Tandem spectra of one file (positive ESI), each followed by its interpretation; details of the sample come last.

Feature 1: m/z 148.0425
{"moz": [74.0066,148.0427,120.0117,102.0013,84.0450,85.0482,88.0219,131.0538], "relInt": [1000,571,526,178,39,33,25,24], "annotation": ["C2H4NS+ (loss of C3H6O2)","C5H10NO2S+ (precursor)","C3H6NO2S+ (loss of C2H4)","C3H4NOS+ (loss of C2H6O)","","","",""]}
ID: Ion formula C5H10NO2S+; adduct and structure open. tR 0.4 min.

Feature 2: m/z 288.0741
{"moz": [126.0222,168.0328,270.0642,252.0538,138.0222,169.9860,97.0289,85.0290,108.0120,204.0325,288.0760,80.9486,86.0607,113.9642], "relInt": [1000,443,340,294,291,283,198,152,147,98,80,74,69,65], "annotation": ["C2H8NO3S+ (loss of C6H10O5)","C4H10NO4S+ (loss of C4H8O4)","C8H16NO7S+ (loss of H2O)","C8H14NO6S+ (loss of 2 H2O)","C3H8NO3S+ (loss of C5H10O5)","","C5H5O2+ (loss of C3H13NO6S)","C4H5O2+","C2H6NO2S+ (loss of C6H12O6)","C7H10NO4S+ (loss of CH8O4)","C8H18NO8S+ (precursor)","","C4H8NO+","C3NO2S+ (loss of C5H18O6)"]}
ID: C8H18NO8S+; most likely C8H17NO8S as [M+H]+. No structure assigned. tR 0.5 min.
Chance of each structure for C8H17NO8S [M+H]+: O=C(CNCCS(=O)(=O)O)C(O)C(O)C(O)CO 0.24; O=CC(NCCS(=O)(=O)O)C(O)C(O)C(O)CO (in silico) 0.12; none of these 0.64

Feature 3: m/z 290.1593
{"moz": [85.0290,290.1598,111.0445,101.0602,60.0817,213.0757,129.0549,231.0869,262.0574,83.0497,226.8938,208.8831,56.9655,147.0656], "relInt": [1000,956,375,183,144,135,121,105,83,81,70,69,57,52], "annotation": ["C4H5O2+","C13H24NO6+ (precursor)","C6H7O2+ (loss of C7H17NO4)","C5H9O2+ (loss of C8H15NO4)","C3H10N+","","C6H9O3+ (loss of C7H15NO3)","C10H15O6+ (loss of C3H9N)","","C5H7O+","","","","C6H11O4+ (loss of C7H13NO2)"]}
ID: Lipid: CAR 6:1;O2 (C13H23NO6, [M+H]+). tR 0.6 min.

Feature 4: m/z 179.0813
{"moz": [161.0712,142.0780,155.9335,125.0156,162.0551,96.8969,137.9230,179.0818,118.0655,67.0549,81.0705,95.0862,141.0702,134.0601], "relInt": [1000,414,411,361,275,179,173,139,135,127,122,108,108,105], "annotation": ["C9H9N2O+ (loss of H2O)","","","","C9H8NO2+ (loss of NH3)","","","C9H11N2O2+ (precursor)","C8H8N+ (loss of CH3NO2)","C5H7+ (loss of C4H4N2O2)","C6H9+ (loss of C3H2N2O2)","C7H11+ (loss of C2N2O2)","","C8H8NO+ (loss of CH3NO)"]}
ID: Ion formula C9H11N2O2+; adduct and structure open. tR 0.6 min.

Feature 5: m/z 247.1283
{"moz": [72.0815,118.0866,84.0450,247.1314,184.0971,130.0502,230.1021,223.8944,55.0551,81.0705,86.0971,118.9433,205.8831,156.1023], "relInt": [1000,600,595,308,201,120,114,72,71,69,64,58,50,49], "annotation": ["C4H10N+ (loss of C6H9NO5)","C5H12NO2+ (loss of C5H7NO3)","C4H6NO+ (loss of C6H13NO4)","C10H19N2O5+ (precursor)","C9H14NO3+ (loss of CH5NO2)","C5H8NO3+ (loss of C5H11NO2)","","","","","C5H12N+ (loss of C5H7NO5)","","","C8H14NO2+ (loss of C2H5NO3)"]}
ID: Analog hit: gamma-Glutamylleucine | CC(C)CC(NC(=O)CCC(N)C(=O)O)C(=O)O | [M+H]+ | delta -14.0157 | -CH2. (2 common, 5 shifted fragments) Likely C10H18N2O5, observed as [M+H]+. Probably one CH2 fewer (demethylated form or lower homolog); the site is not known. Treat the relationship as a lead only. tR 0.7 min.

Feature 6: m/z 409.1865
{"moz": [188.0709,146.0602,205.0974,118.0653,144.0811,159.0921,70.9494,130.0656,132.0810,399.1206,169.0164,113.0570], "relInt": [1000,605,437,180,137,67,58,49,37,31,29,26], "annotation": ["C11H10NO2+","C9H8NO+","C11H13N2O2+","C8H8N+","C10H10N+","C10H11N2+","","C9H8N+","","","",""]}
ID: Ion formula C22H25N4O4+; adduct and structure open. tR 1.2 min.
Chance of each structure for C11H12N2O2 [2M+H]+: Tryptophan, NC(Cc1c[nH]c2ccccc12)C(=O)O 0.30; none of these 0.70

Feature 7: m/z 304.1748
{"moz": [113.0601,280.8674,208.8832,130.0656,226.8943,180.8882,85.0292,304.1750,69.0341,197.8910,131.0735,125.0598,159.0921,143.0710], "relInt": [1000,369,340,326,295,219,182,142,142,131,80,72,66,48], "annotation": ["C6H9O2+ (loss of C8H17NO4)","","","","","","C4H5O2+","C14H26NO6+ (precursor)","C4H5O+","","","C7H9O2+ (loss of C7H17NO4)","","C7H11O3+ (loss of C7H15NO3)"]}
ID: Ion formula C14H26NO6+; adduct and structure open. tR 1.3 min.

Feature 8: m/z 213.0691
{"moz": [147.0919,88.0763,132.0685,195.0593,145.0762,136.0760,130.0654,120.0814,81.0707,69.0707,103.0546,148.0762,83.0862,105.0703], "relInt": [1000,191,169,164,150,138,138,121,107,105,96,86,83,80], "annotation": ["C9H11N2+ (loss of H2O2S)","C4H10NO+ (loss of C5H3NOS)","C8H8N2+•","C9H11N2OS+ (loss of H2O)","C9H9N2+ (loss of H4O2S)","C8H10NO+ (loss of CH3NOS)","C9H8N+ (loss of H5NO2S)","C8H10N+ (loss of CH3NO2S)","C6H9+ (loss of C3H4N2O2S)","C5H9+ (loss of C4H4N2O2S)","C8H7+ (loss of CH6N2O2S)","C9H10NO+ (loss of H3NOS)","C6H11+ (loss of C3H2N2O2S)","C8H9+ (loss of CH4N2O2S)"]}
ID: Best formula C9H12N2O2S as [M+H]+; not identified further. tR 1.4 min.

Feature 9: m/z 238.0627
{"moz": [193.0418,221.0365,125.0155,186.0677,238.0629,220.0889,179.0623,207.0573,185.0600,168.0570,158.0728,163.0311,175.0311,68.9978], "relInt": [1000,678,451,285,236,144,120,108,96,88,77,75,61,53], "annotation": ["C11H10ClO+ (loss of CH3NO)","C12H10ClO2+ (loss of NH3)","C7H6Cl+ (loss of C5H7NO2)","C12H10O2+•","C12H13ClNO2+ (precursor)","","C11H12Cl+ (loss of CHNO2)","","","","","C10H8Cl+ (loss of C2H5NO2)","C11H8Cl+ (loss of CH5NO2)","C3HO2+ (loss of C9H12ClN)"]}
ID: Ion formula C12H13ClNO2+; adduct and structure open. tR 1.8 min.

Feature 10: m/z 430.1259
{"moz": [430.1267,172.0607,142.0779,208.0817,190.0712,177.0470,412.1163,205.0414,163.0307,138.9946,97.0289,125.0156,254.0941,101.0473], "relInt": [1000,418,390,365,341,335,317,234,194,193,155,148,142,137], "annotation": ["C18H17FN7O5+ (precursor)","C7H10NO4+","C6H9FN3+","","C7H12NO5+","C9H6FN2O+","C18H15FN7O4+ (loss of H2O)","","","","C5H5O2+","C5H2FN2O+","",""]}
ID: Level 4: C18H16FN7O5 | [M+H]+. tR 2.0 min.

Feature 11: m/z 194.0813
{"moz": [91.0548,76.0400,135.0443,58.0659,107.0496], "relInt": [1000,517,283,71,46], "annotation": ["C7H7+ benzyl/tropylium","C2H6NO2+ (loss of C8H6O)","C8H7O2+ (loss of C2H5NO)","C3H8N+ (loss of C7H4O3)","C7H7O+ (loss of C3H5NO2)"]}
ID: Best structure, with high confidence: Phenylacetylglycine, O=C(O)CNC(=O)Cc1ccccc1 (C10H11NO3, [M+H]+). Likely class: Carboxylic acids and derivatives. tR 2.1 min.
Chance of each structure for C10H11NO3 [M+H]+: Phenylacetylglycine, O=C(O)CNC(=O)Cc1ccccc1 0.93; none of these 0.07

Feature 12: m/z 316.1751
{"moz": [85.0290,316.1758,137.0600,109.0653,81.0706,127.0756,257.1025,60.0816,102.0919,211.0970,155.0706,84.0814,70.0659,79.0548], "relInt": [1000,826,291,172,165,119,103,89,76,56,54,29,28,28], "annotation": ["C4H5O2+","C15H26NO6+ (precursor)","C8H9O2+ (loss of C7H17NO4)","C7H9O+","C6H9+","C7H11O2+ (loss of C8H15NO4)","C12H17O6+ (loss of C3H9N)","C3H10N+","C5H12NO+","C11H15O4+ (loss of C4H11NO2)","C8H11O3+ (loss of C7H15NO3)","","",""]}
ID: Lipid: CAR 8:2;O2 (C15H25NO6, [M+H]+). The places of the oxygens and of any double bond are not determined. tR 2.2 min.

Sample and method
Species: Mus musculus
Acquired on: Q Exactive Plus
Preparation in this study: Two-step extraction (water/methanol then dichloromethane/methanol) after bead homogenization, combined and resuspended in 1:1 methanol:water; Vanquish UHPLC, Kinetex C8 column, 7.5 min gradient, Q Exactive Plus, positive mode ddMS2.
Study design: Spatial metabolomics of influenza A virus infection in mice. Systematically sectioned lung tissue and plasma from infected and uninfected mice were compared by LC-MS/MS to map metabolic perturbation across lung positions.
Health: influenza
Latitude and longitude as deposited: 35.19 N, 97.44 W
Method: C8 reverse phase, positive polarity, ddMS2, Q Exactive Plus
Material: plasma
Treatment: influenza A virus infection
Extract: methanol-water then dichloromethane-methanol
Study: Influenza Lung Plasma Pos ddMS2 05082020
